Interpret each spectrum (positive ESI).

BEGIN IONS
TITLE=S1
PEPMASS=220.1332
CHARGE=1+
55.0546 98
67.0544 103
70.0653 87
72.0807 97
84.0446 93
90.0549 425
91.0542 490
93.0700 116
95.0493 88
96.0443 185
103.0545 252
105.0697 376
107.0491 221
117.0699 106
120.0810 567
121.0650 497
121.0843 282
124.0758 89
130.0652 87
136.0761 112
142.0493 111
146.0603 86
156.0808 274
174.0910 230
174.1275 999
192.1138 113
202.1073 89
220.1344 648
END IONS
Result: Ion C13H18NO2+, likely [M+H]+ of C13H17NO2; structure open. RT 9 s.
Peak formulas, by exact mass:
55.0546: C4H7+
67.0544: C5H7+
70.0653: C4H8N+
72.0807: C4H10N+
84.0446: C4H6NO+
90.0549: C3H8NO2+
91.0542: C7H7+
93.0700: C7H9+
95.0493: C6H7O+
96.0443: C5H6NO+
103.0545: C8H7+
105.0697: C8H9+
107.0491: C7H7O+
117.0699: C9H9+
120.0810: C8H10N+
121.0650: C8H9O+ (C5H9NO lost)
124.0758: C7H10NO+ (C6H8O lost)
130.0652: C9H8N+ (C4H10O2 lost)
136.0761: C8H10NO+ (C5H8O lost)
146.0603: C9H8NO+ (C4H10O lost)
156.0808: C11H10N+ (C2H8O2 lost)
174.0910: C11H12NO+ (C2H6O lost)
174.1275: C12H16N+ (CH2O2 lost)
192.1138: C12H16O2+•
220.1344: C13H18NO2+ (precursor)
Ranked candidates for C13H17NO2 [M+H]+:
Dihydrosecurinine, O=C1CC2=CCC3CC2(O1)C1CCCCN31, p=0.07
alminoprofen, C=C(C)CNc1ccc(C(C)C(=O)O)cc1, p=0.07
not listed, p=0.86

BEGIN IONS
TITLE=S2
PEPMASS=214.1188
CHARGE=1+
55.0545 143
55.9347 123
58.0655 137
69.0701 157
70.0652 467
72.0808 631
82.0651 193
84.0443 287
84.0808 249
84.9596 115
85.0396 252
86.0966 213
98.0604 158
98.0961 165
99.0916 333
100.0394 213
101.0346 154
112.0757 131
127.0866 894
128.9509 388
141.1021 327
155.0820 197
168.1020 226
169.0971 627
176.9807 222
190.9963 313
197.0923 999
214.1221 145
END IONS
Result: Ion formula C9H16N3O3+; adduct and structure open. RT 19 s.
Peak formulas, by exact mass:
55.0545: C4H7+
58.0655: C3H8N+
69.0701: C5H9+
70.0652: C4H8N+
72.0808: C4H10N+
82.0651: C5H8N+
84.0443: C4H6NO+
84.0808: C5H10N+
85.0396: C3H5N2O+
86.0966: C5H12N+
98.0604: C5H8NO+
98.0961: C6H12N+
99.0916: C5H11N2+
100.0394: C4H6NO2+
101.0346: C3H5N2O2+
112.0757: C6H10NO+
127.0866: C6H11N2O+ (C3H5NO2 lost)
141.1021: C7H13N2O+ (C2H3NO2 lost)
155.0820: C7H11N2O2+ (C2H5NO lost)
169.0971: C8H13N2O2+ (CH3NO lost)
197.0923: C9H13N2O3+ (NH3 lost)

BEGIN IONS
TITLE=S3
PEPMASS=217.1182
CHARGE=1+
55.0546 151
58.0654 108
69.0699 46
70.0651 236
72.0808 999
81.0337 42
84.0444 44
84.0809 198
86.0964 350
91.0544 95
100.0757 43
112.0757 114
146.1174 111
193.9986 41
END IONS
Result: Ion formula C9H17N2O4+; adduct and structure open. RT 155 s.
Peak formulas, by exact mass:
55.0546: C4H7+
58.0654: C3H8N+
69.0699: C5H9+
70.0651: C4H8N+
72.0808: C4H10N+
81.0337: C5H5O+
84.0444: C4H6NO+
84.0809: C5H10N+
86.0964: C5H12N+
91.0544: C7H7+
100.0757: C5H10NO+
112.0757: C6H10NO+
146.1174: C7H16NO2+ (C2HNO2 lost)

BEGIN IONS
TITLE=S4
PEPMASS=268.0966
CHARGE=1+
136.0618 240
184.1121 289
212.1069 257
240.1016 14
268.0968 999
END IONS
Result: Ion formula C16H14NO3+; adduct and structure open. Class: Coumarins and derivatives. Possibly formed in the source. RT 168 s.
Peak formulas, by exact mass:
184.1121: C13H14N+ (C3O3 lost)
212.1069: C14H14NO+ (C2O2 lost)
240.1016: C15H14NO2+ (CO lost)
268.0968: C16H14NO3+ (precursor)

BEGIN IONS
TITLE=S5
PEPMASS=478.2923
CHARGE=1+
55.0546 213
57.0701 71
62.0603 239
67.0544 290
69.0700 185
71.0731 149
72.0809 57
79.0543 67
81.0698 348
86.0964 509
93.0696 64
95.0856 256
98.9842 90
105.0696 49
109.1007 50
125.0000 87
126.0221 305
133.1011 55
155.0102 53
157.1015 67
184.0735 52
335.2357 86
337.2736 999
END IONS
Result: Ion formula C23H45NO7P+; adduct and structure open. Class: Glycerophospholipids. RT 175 s.
Peak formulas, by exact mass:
55.0546: C4H7+
57.0701: C4H9+
62.0603: C2H8NO+
67.0544: C5H7+
69.0700: C5H9+
72.0809: C4H10N+
79.0543: C6H7+
81.0698: C6H9+
86.0964: C5H12N+
93.0696: C7H9+
95.0856: C7H11+
98.9842: H4O4P+
105.0696: C8H9+
109.1007: C8H13+
125.0000: C2H6O4P+
133.1011: C10H13+
155.0102: C3H8O5P+
157.1015: C12H13+
184.0735: C5H15NO4P+
335.2357: C17H36O4P+
337.2736: C21H37O3+

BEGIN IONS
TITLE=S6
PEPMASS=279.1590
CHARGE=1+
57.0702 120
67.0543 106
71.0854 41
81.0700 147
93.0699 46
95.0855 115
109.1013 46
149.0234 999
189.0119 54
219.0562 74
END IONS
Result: Tentative: Dibutyl phthalate (C16H22O4, [M+H]+), CCCCOC(=O)c1ccccc1C(=O)OCCCC, or a close isomer. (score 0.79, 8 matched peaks). RT 185 s.
Peak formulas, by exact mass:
57.0702: C4H9+
67.0543: C5H7+
81.0700: C6H9+
95.0855: C7H11+
109.1013: C8H13+
149.0234: C8H5O3+

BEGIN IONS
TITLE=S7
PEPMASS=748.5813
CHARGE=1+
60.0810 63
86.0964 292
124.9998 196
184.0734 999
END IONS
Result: [M+H]+ of PC 33:0, C41H82NO8P (rule-based lipid annotation). Only the total of carbons and double bonds is known. RT 224 s.
Peak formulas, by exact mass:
60.0810: C3H10N+
86.0964: C5H12N+
124.9998: C2H6O4P+
184.0734: C5H15NO4P+

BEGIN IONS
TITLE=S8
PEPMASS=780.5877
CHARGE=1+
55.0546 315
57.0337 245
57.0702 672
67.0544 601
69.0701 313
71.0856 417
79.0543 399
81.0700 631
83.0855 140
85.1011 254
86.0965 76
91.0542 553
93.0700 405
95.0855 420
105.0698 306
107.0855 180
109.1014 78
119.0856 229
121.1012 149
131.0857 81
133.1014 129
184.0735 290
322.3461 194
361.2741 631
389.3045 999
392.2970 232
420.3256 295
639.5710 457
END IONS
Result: Ion formula C45H83NO7P+; adduct and structure open. RT 257 s.
Peak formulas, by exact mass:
55.0546: C4H7+
57.0337: C3H5O+
57.0702: C4H9+
67.0544: C5H7+
69.0701: C5H9+
71.0856: C5H11+
79.0543: C6H7+
81.0700: C6H9+
83.0855: C6H11+
85.1011: C6H13+
86.0965: C5H12N+
91.0542: C7H7+
93.0700: C7H9+
95.0855: C7H11+
105.0698: C8H9+
107.0855: C8H11+
109.1014: C8H13+
119.0856: C9H11+
121.1012: C9H13+
131.0857: C10H11+
133.1014: C10H13+
184.0735: C5H15NO4P+
322.3461: C22H44N+
361.2741: C23H37O3+
389.3045: C25H41O3+
420.3256: C29H42NO+
639.5710: C43H75O3+

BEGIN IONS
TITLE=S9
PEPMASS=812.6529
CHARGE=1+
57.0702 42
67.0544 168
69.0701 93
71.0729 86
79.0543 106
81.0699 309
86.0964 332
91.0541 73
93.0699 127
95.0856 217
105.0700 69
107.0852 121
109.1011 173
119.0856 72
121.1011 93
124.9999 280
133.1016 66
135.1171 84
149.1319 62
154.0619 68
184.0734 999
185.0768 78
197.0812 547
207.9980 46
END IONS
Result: The ion is best explained as C47H91NO7P+. RT 294 s.
Peak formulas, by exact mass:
57.0702: C4H9+
67.0544: C5H7+
69.0701: C5H9+
79.0543: C6H7+
81.0699: C6H9+
86.0964: C5H12N+
91.0541: C7H7+
93.0699: C7H9+
95.0856: C7H11+
105.0700: C8H9+
107.0852: C8H11+
109.1011: C8H13+
119.0856: C9H11+
121.1011: C9H13+
124.9999: C2H6O4P+
133.1016: C10H13+
135.1171: C10H15+
149.1319: C11H17+
154.0619: C4H13NO3P+
184.0734: C5H15NO4P+
197.0812: C10H13O4+

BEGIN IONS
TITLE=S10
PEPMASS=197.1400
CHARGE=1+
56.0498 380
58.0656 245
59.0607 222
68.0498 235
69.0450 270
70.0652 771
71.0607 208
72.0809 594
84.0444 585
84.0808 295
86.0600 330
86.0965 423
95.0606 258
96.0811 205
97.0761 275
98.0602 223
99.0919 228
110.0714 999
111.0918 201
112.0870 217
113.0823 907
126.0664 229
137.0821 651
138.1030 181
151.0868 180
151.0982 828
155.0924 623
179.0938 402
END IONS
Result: Ion formula C9H17N4O+; adduct and structure open. This ion alone may not settle the call. RT 298 s.
Peak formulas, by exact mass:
56.0498: C3H6N+
58.0656: C3H8N+
59.0607: C2H7N2+
68.0498: C4H6N+
69.0450: C3H5N2+
70.0652: C4H8N+
71.0607: C3H7N2+
72.0809: C4H10N+
84.0444: C4H6NO+
84.0808: C5H10N+
86.0600: C4H8NO+
86.0965: C5H12N+
95.0606: C5H7N2+
96.0811: C6H10N+
97.0761: C5H9N2+
98.0602: C5H8NO+ (C4H9N3 lost)
99.0919: C5H11N2+ (C4H6N2O lost)
110.0714: C5H8N3+ (C4H9NO lost)
111.0918: C6H11N2+ (C3H6N2O lost)
112.0870: C5H10N3+ (C4H7NO lost)
113.0823: C4H9N4+ (C5H8O lost)
126.0664: C5H8N3O+ (C4H9N lost)
137.0821: C6H9N4+ (C3H8O lost)
138.1030: C7H12N3+ (C2H5NO lost)
151.0868: C8H11N2O+ (CH6N2 lost)
151.0982: C7H11N4+ (C2H6O lost)
155.0924: C6H11N4O+ (C3H6 lost)

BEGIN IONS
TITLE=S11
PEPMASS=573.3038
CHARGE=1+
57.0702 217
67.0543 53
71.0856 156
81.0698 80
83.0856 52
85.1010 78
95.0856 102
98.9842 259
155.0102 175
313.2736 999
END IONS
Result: [M+H]+ of LPI 16:0, C25H49O12P. RT 338 s.
Peak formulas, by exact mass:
57.0702: C4H9+
67.0543: C5H7+
71.0856: C5H11+
81.0698: C6H9+
83.0856: C6H11+
85.1010: C6H13+
95.0856: C7H11+
98.9842: H4O4P+
155.0102: C3H8O5P+
313.2736: C19H37O3+

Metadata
Acquired on: Q Exactive
Run details: run type: blank; method: C8 reverse phase, positive mode, Q Exactive ddMS2
Study: Mice GIMap Small-Intestine Positive
